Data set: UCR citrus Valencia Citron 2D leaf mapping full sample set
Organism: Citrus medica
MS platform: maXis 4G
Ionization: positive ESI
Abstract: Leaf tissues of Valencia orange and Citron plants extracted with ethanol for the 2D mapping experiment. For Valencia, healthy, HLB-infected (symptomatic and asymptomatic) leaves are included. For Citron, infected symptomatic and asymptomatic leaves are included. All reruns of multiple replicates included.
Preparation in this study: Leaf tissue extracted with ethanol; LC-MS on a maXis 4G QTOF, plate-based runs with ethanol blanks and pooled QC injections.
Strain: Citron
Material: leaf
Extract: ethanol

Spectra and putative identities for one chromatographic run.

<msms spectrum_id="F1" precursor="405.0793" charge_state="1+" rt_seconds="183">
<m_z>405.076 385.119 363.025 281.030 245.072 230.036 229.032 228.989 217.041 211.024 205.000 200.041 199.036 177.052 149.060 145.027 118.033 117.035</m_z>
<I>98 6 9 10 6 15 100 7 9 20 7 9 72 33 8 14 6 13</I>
<annotation>"C17H18NaO10+ precursor" "" "" "C12H9O8+" "" "" "" "" "" "C9H7O6+" "" "" "C10H8NaO3+" "C8H10NaO3+" "C9H9O2+" "C9H5O2+" "" ""</annotation>
</msms>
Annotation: Ion C17H18NaO10+, likely [M+Na]+ of C17H18O10; structure open.
Ranked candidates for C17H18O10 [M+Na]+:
COC(=O)C(O)C1OC(=O)C(O)C1OC(=O)C=Cc1ccc(O)c(OC)c1 0.21
COC(=O)C(CC(=O)O)C(OC(=O)C=Cc1ccc(O)c(OC)c1)C(=O)O (in silico) 0.09
COC(=O)C(OC(=O)C=Cc1ccc(O)c(OC)c1)C(CC(=O)O)C(=O)O (in silico) 0.03
none of these 0.67

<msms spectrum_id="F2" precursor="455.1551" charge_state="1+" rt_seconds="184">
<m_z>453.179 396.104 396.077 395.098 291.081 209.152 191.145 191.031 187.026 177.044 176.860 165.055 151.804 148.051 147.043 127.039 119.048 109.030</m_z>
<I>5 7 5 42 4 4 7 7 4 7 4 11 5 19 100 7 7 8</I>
<annotation>"" "" "" "C18H19O10+ loss of C3H8O" "" "C13H21O2+" "" "" "" "" "" "C9H9O3+" "" "" "C9H7O2+" "C6H7O3+" "C8H7O+" ""</annotation>
</msms>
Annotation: Ion C21H27O11+, likely [M+H]+ of C21H26O11; structure open. Likely class: Cinnamic acids and derivatives.

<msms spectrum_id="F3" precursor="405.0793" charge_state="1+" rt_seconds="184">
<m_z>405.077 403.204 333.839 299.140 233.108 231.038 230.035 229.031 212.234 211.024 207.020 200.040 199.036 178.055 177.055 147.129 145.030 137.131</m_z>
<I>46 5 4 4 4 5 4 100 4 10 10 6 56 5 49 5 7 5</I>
<annotation>"C17H18NaO10+ precursor" "" "" "" "" "" "" "C7H10NaO7+" "" "C9H7O6+" "" "" "C10H8NaO3+" "" "C10H9O3+" "" "" ""</annotation>
</msms>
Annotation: Ion C17H18NaO10+, likely [M+Na]+ of C17H18O10; structure open.
Ranked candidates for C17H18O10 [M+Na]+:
COC(=O)C(O)C1OC(=O)C(O)C1OC(=O)C=Cc1ccc(O)c(OC)c1 0.21
COC(=O)C(CC(=O)O)C(OC(=O)C=Cc1ccc(O)c(OC)c1)C(=O)O (in silico) 0.09
COC(=O)C(OC(=O)C=Cc1ccc(O)c(OC)c1)C(CC(=O)O)C(=O)O (in silico) 0.03
none of these 0.67

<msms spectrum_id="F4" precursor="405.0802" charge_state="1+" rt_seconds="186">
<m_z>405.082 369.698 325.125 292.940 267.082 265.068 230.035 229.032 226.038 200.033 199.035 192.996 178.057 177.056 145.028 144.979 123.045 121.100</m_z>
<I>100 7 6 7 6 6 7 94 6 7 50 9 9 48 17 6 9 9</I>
<annotation>"C17H18NaO10+ precursor" "" "" "" "" "" "" "" "" "" "C10H8NaO3+" "" "" "" "C9H5O2+" "" "C7H7O2+" "C9H13+"</annotation>
</msms>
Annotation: Ion C17H18NaO10+, likely [M+Na]+ of C17H18O10; structure open.
Ranked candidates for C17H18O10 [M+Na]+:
COC(=O)C(O)C1OC(=O)C(O)C1OC(=O)C=Cc1ccc(O)c(OC)c1 0.21
COC(=O)C(CC(=O)O)C(OC(=O)C=Cc1ccc(O)c(OC)c1)C(=O)O (in silico) 0.09
COC(=O)C(OC(=O)C=Cc1ccc(O)c(OC)c1)C(CC(=O)O)C(=O)O (in silico) 0.03
none of these 0.67

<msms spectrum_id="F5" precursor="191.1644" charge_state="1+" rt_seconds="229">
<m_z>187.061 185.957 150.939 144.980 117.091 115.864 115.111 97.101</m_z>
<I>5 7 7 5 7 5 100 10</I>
<annotation>"" "" "" "" "C6H13O2+ loss of C4H10O" "" "C7H15O+ loss of C3H8O2" "C7H13+ loss of C3H10O3"</annotation>
</msms>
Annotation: Ion C10H23O3+, likely [M+H]+ of C10H22O3; structure open. Likely class: Organooxygen compounds.
Ranked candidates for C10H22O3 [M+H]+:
1-(1-butoxypropan-2-yloxy)propan-2-ol, CCCCOCC(C)OCC(C)O 0.14
none of these 0.86

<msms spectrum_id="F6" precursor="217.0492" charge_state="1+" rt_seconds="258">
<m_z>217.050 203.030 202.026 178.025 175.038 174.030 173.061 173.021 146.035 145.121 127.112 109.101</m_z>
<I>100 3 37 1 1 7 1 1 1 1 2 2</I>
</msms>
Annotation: Ion formula C12H9O4+; adduct and structure open. Likely class: Coumarins and derivatives.

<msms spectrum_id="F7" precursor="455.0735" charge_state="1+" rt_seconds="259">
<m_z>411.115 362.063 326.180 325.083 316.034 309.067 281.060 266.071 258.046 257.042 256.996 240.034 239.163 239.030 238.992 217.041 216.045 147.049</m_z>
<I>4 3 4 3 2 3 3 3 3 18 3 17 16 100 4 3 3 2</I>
<annotation>"" "" "" "" "" "" "" "" "" "" "" "" "" "C12H8NaO4+" "" "" "" ""</annotation>
</msms>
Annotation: Ion formula C24H16NaO8+; adduct and structure open. Likely class: Coumarins and derivatives.

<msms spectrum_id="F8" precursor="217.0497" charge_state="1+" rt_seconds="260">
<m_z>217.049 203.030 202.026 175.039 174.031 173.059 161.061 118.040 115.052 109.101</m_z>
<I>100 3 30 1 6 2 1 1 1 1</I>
<annotation>"C12H9O4+ precursor" "" "" "" "" "C11H9O2+ loss of CO2" "C10H9O2+ loss of C2O2" "" "" ""</annotation>
</msms>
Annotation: [M+H]+ of Bergapten (C12H8O4); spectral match. COc1c2ccoc2cc2oc(=O)ccc12. Class: Phenylpropanoids and polyketides / Coumarins and derivatives.

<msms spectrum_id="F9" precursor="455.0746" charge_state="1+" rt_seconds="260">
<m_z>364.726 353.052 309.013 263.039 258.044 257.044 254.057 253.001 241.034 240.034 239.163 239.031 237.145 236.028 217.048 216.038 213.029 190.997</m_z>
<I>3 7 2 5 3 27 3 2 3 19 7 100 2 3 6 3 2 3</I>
<annotation>"" "" "" "" "" "C14H9O5+" "" "" "" "" "" "" "" "" "C12H9O4+" "" "" ""</annotation>
</msms>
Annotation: Ion formula C24H16NaO8+; adduct and structure open. Likely class: Coumarins and derivatives.

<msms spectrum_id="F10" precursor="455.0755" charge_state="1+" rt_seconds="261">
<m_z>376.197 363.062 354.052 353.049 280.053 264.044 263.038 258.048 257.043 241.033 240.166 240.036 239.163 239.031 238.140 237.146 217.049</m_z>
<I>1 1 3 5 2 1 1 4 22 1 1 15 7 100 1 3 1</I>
<annotation>"" "" "" "" "" "" "" "" "" "" "" "" "" "C12H8NaO4+" "" "" ""</annotation>
</msms>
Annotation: Ion formula C24H16NaO8+; adduct and structure open.

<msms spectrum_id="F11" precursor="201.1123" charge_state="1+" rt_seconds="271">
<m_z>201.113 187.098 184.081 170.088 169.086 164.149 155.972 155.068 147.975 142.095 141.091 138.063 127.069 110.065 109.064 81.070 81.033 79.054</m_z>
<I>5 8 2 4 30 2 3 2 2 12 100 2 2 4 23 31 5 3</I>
<annotation>"C10H17O4+ precursor" "" "" "" "C9H13O3+ loss of CH4O" "" "" "" "" "" "C8H13O2+ loss of C2H4O2" "" "" "" "C7H9O+ loss of C3H8O3" "C6H9+" "C5H5O+" ""</annotation>
</msms>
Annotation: Ion C10H17O4+, likely [M+H]+ of C10H16O4; structure open.
Ranked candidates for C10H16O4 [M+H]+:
dimethyl cyclohexanedicarboxylate, COC(=O)C1CCC(C(=O)OC)CC1 0.21
dimethyl cyclohexane-1,1-dicarboxylate, COC(=O)C1(C(=O)OC)CCCCC1 0.08
dimethyl (1R,2R)-cyclohexane-1,2-dicarboxylate, COC(=O)C1CCCCC1C(=O)OC 0.04
dimethyl 3-methylcyclopentane-1,1-dicarboxylate, COC(=O)C1(C(=O)OC)CCC(C)C1 0.04
none of these 0.63

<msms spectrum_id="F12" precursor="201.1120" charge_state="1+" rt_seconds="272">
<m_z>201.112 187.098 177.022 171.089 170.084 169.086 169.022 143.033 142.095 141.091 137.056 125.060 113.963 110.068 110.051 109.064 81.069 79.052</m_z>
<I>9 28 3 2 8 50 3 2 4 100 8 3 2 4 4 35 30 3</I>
<annotation>"C10H17O4+ precursor" "" "" "" "" "C9H13O3+ loss of CH4O" "" "" "" "C8H13O2+ loss of C2H4O2" "" "" "" "" "" "C7H9O+ loss of C3H8O3" "C6H9+" ""</annotation>
</msms>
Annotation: Ion C10H17O4+, likely [M+H]+ of C10H16O4; structure open.
Ranked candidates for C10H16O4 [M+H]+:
dimethyl cyclohexanedicarboxylate, COC(=O)C1CCC(C(=O)OC)CC1 0.21
dimethyl cyclohexane-1,1-dicarboxylate, COC(=O)C1(C(=O)OC)CCCCC1 0.08
dimethyl (1R,2R)-cyclohexane-1,2-dicarboxylate, COC(=O)C1CCCCC1C(=O)OC 0.04
dimethyl 3-methylcyclopentane-1,1-dicarboxylate, COC(=O)C1(C(=O)OC)CCC(C)C1 0.04
none of these 0.63

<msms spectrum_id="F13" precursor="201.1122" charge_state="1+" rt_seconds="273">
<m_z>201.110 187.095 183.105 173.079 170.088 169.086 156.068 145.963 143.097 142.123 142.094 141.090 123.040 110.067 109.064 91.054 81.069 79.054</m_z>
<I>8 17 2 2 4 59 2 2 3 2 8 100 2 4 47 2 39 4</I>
<annotation>"C10H17O4+ precursor" "C9H15O4+ loss of CH2" "" "" "" "C9H13O3+ loss of CH4O" "" "" "" "" "" "C8H13O2+ loss of C2H4O2" "" "" "C7H9O+ loss of C3H8O3" "" "C6H9+" ""</annotation>
</msms>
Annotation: Ion formula C10H17O4+; adduct and structure open.

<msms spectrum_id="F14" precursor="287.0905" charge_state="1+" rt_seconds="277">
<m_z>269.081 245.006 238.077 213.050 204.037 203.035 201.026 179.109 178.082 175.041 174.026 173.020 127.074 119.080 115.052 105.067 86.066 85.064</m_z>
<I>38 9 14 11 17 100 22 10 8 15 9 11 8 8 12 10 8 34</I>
<annotation>"C16H13O4+ loss of H2O" "" "" "" "" "C11H7O4+ loss of C5H8O" "" "" "" "" "" "" "" "" "" "" "" "C5H9O+"</annotation>
</msms>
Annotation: Ion C16H15O5+, likely [M+H]+ of C16H14O5; structure open.
Ranked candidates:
Heraclenin, CC1(C)OC1COc1c2occc2cc2ccc(=O)oc12 as [M+H]+ 0.07
HY-N3480, C=C(C)C(O)COc1c2occc2cc2ccc(=O)oc12 as [M+H]+ 0.05
Heraclenol, CC(C)(O)C(O)COc1c2occc2cc2ccc(=O)oc12 as [M+H-H2O]+ 0.04
none of these 0.84

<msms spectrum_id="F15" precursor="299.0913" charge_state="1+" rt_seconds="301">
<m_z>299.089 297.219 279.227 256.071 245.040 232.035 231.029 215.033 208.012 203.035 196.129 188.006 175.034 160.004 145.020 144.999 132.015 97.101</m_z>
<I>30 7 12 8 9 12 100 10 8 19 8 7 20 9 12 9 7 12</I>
<annotation>"C17H15O5+ precursor" "" "" "" "" "" "C12H7O5+ loss of C5H8" "C12H7O4+ loss of C5H8O" "" "C11H7O4+ loss of C6H8O" "" "" "" "" "" "" "" ""</annotation>
</msms>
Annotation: Ion formula C17H15O5+; adduct and structure open.
Ranked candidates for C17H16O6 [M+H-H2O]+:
Byakangelicol, COc1c2ccoc2c(OCC2OC2(C)C)c2oc(=O)ccc12 0.16
Apaensin, C=C(C)C(O)COc1c2ccoc2c(OC)c2oc(=O)ccc12 0.06
C=C(C)C(O)COc1c2occc2c(OC)c2ccc(=O)oc12 0.03
none of these 0.75

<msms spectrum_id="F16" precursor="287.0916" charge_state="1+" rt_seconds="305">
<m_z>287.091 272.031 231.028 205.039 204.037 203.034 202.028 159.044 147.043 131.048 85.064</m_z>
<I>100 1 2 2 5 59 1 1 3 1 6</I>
<annotation>"C16H15O5+ precursor" "" "" "" "" "C11H7O4+ loss of C5H8O" "" "C10H7O2+" "C9H7O2+" "C9H7O+" ""</annotation>
</msms>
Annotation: [M+H]+, C16H14O5, CC1(C)OC1COc1c2ccoc2cc2oc(=O)ccc12, Oxypeucedanin [level 2] Isomers are not excluded. Belongs to Phenylpropanoids and polyketides / Coumarins and derivatives.

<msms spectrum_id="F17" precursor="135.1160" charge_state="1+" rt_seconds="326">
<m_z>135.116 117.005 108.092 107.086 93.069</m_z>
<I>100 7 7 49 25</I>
<annotation>"C10H15+ precursor" "" "" "C8H11+ loss of C2H4" "C7H9+ loss of C3H6"</annotation>
</msms>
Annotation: Ion formula C10H15+; adduct and structure open.

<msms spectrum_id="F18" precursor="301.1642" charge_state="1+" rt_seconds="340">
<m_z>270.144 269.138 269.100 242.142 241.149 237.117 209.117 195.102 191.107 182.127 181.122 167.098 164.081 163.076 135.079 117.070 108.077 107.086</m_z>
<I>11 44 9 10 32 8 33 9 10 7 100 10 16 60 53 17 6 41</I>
<annotation>"" "C14H21O5+ loss of CH4O" "" "" "" "" "C12H17O3+ loss of C3H8O3" "C11H15O3+" "C12H15O2+" "" "C11H17O2+" "" "" "C10H11O2+" "C9H11O+" "C9H9+" "" "C8H11+"</annotation>
</msms>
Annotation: Ion C15H25O6+, likely [M+H]+ of C15H24O6; structure open.

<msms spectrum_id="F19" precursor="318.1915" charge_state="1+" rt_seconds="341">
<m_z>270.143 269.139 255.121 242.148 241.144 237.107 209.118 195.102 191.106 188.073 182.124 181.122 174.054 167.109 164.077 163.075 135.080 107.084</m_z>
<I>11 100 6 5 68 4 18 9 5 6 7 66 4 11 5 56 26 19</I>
<annotation>"" "C14H21O5+ loss of CH7NO" "C13H19O5+ loss of C2H9NO" "" "C13H21O4+ loss of C2H7NO2" "" "C12H17O3+" "" "C12H15O2+" "" "" "C11H17O2+" "" "" "" "C10H11O2+" "C9H11O+" "C8H11+"</annotation>
</msms>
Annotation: Ion C15H28NO6+, likely [M+NH4]+ of C15H24O6; structure open.

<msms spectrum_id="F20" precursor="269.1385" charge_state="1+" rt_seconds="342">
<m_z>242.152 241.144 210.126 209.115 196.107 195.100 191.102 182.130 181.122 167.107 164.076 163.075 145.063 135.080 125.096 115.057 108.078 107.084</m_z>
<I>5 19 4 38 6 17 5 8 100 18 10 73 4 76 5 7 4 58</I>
<annotation>"" "C13H21O4+ loss of CO" "" "" "" "C11H15O3+ loss of C3H6O2" "" "" "C11H17O2+ loss of C3H4O3" "C10H15O2+" "" "C10H11O2+" "" "C9H11O+" "C8H13O+" "" "" "C8H11+"</annotation>
</msms>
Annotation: Ion formula C14H21O5+; adduct and structure open.

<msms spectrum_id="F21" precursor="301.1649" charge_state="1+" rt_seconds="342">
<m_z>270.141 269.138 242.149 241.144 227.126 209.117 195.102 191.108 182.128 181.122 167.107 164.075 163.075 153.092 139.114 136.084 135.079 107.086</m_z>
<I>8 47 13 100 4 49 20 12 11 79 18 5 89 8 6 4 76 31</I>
<annotation>"" "C14H21O5+ loss of CH4O" "" "C13H21O4+ loss of C2H4O2" "C12H19O4+ loss of C3H6O2" "C12H17O3+ loss of C3H8O3" "C11H15O3+" "" "" "C11H17O2+" "C10H15O2+" "" "C10H11O2+" "" "" "" "C9H11O+" "C8H11+"</annotation>
</msms>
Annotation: Ion C15H25O6+, likely [M+H]+ of C15H24O6; structure open.

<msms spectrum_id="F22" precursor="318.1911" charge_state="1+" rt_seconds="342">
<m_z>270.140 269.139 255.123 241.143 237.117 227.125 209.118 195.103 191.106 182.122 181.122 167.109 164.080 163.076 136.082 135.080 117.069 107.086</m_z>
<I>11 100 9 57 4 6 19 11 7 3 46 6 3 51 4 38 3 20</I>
<annotation>"" "C14H21O5+ loss of CH7NO" "C13H19O5+ loss of C2H9NO" "C13H21O4+ loss of C2H7NO2" "" "" "C12H17O3+" "" "C12H15O2+" "" "C11H17O2+" "" "" "C10H11O2+" "" "C9H11O+" "" "C8H11+"</annotation>
</msms>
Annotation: Ion C15H28NO6+, likely [M+NH4]+ of C15H24O6; structure open.

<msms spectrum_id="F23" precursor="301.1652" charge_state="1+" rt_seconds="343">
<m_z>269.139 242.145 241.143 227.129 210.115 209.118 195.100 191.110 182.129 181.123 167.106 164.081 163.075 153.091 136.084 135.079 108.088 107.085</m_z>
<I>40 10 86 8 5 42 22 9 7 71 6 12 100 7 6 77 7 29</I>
<annotation>"C14H21O5+ loss of CH4O" "" "C13H21O4+ loss of C2H4O2" "" "" "C12H17O3+ loss of C3H8O3" "C11H15O3+" "" "" "" "C10H15O2+" "" "C10H11O2+" "C9H13O2+" "" "C9H11O+" "" "C8H11+"</annotation>
</msms>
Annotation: Ion C15H25O6+, likely [M+H]+ of C15H24O6; structure open.

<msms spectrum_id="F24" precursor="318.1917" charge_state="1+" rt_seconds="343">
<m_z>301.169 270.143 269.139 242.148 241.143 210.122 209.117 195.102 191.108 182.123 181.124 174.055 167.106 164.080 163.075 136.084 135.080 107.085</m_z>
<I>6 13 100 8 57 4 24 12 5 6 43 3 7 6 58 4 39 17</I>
<annotation>"" "" "C14H21O5+ loss of CH7NO" "" "C13H21O4+ loss of C2H7NO2" "" "C12H17O3+" "" "" "" "" "" "C10H15O2+" "" "C10H11O2+" "" "C9H11O+" "C8H11+"</annotation>
</msms>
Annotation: Ion C15H28NO6+, likely [M+NH4]+ of C15H24O6; structure open.

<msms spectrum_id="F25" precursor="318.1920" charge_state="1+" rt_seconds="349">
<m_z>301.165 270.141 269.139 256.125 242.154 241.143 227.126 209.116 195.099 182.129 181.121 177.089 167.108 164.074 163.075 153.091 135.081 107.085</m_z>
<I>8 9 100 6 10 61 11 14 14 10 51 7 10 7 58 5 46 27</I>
<annotation>"C15H25O6+ loss of NH3" "" "C14H21O5+ loss of CH7NO" "" "" "C13H21O4+ loss of C2H7NO2" "C12H19O4+ loss of C3H9NO2" "C12H17O3+" "" "" "C11H17O2+" "" "" "" "C10H11O2+" "C9H13O2+" "C9H11O+" "C8H11+"</annotation>
</msms>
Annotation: Ion C15H28NO6+, likely [M+NH4]+ of C15H24O6; structure open.

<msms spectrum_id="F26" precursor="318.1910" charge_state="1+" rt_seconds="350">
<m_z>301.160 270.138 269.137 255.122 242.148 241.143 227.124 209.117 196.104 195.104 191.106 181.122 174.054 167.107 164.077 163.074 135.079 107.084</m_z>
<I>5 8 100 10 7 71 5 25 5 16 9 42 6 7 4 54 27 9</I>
<annotation>"" "" "C14H21O5+ loss of CH7NO" "C13H19O5+ loss of C2H9NO" "" "C13H21O4+ loss of C2H7NO2" "" "C12H17O3+" "" "" "C12H15O2+" "C11H17O2+" "C10H8NO2+" "C10H15O2+" "" "C10H11O2+" "C9H11O+" "C8H11+"</annotation>
</msms>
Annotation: Ion C15H28NO6+, likely [M+NH4]+ of C15H24O6; structure open.

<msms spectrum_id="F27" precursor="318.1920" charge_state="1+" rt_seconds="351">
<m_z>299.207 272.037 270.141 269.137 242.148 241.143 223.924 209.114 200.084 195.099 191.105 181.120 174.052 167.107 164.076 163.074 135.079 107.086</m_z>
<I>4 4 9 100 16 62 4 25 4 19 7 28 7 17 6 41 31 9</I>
<annotation>"" "" "" "C14H21O5+ loss of CH7NO" "" "C13H21O4+ loss of C2H7NO2" "" "" "" "" "C12H15O2+" "" "" "C10H15O2+" "" "C10H11O2+" "C9H11O+" "C8H11+"</annotation>
</msms>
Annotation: Ion C15H28NO6+, likely [M+NH4]+ of C15H24O6; structure open.

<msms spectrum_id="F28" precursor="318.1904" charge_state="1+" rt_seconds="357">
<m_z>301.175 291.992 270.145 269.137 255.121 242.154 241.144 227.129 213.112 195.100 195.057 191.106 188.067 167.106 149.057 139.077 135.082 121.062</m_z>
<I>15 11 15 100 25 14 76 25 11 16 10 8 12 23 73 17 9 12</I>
<annotation>"" "" "" "C14H21O5+ loss of CH7NO" "C13H19O5+ loss of C2H9NO" "" "C13H21O4+ loss of C2H7NO2" "C12H19O4+ loss of C3H9NO2" "C11H17O4+" "" "" "C12H15O2+" "" "C10H15O2+" "" "" "" ""</annotation>
</msms>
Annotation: Ion C15H28NO6+, likely [M+NH4]+ of C15H24O6; structure open.

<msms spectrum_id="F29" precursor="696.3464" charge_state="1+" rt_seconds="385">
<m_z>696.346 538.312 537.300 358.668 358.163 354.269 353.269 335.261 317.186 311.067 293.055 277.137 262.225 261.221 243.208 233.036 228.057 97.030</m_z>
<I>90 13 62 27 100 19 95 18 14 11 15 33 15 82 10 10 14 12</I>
<annotation>"C39H44F2N7O3+ precursor" "" "" "" "" "" "" "" "" "" "" "" "" "" "C18H27+" "" "" "C2H6FO3+"</annotation>
</msms>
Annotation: Ion C39H44F2N7O3+; neutral C39H43F2N7O3, RDBE 21; structure open.
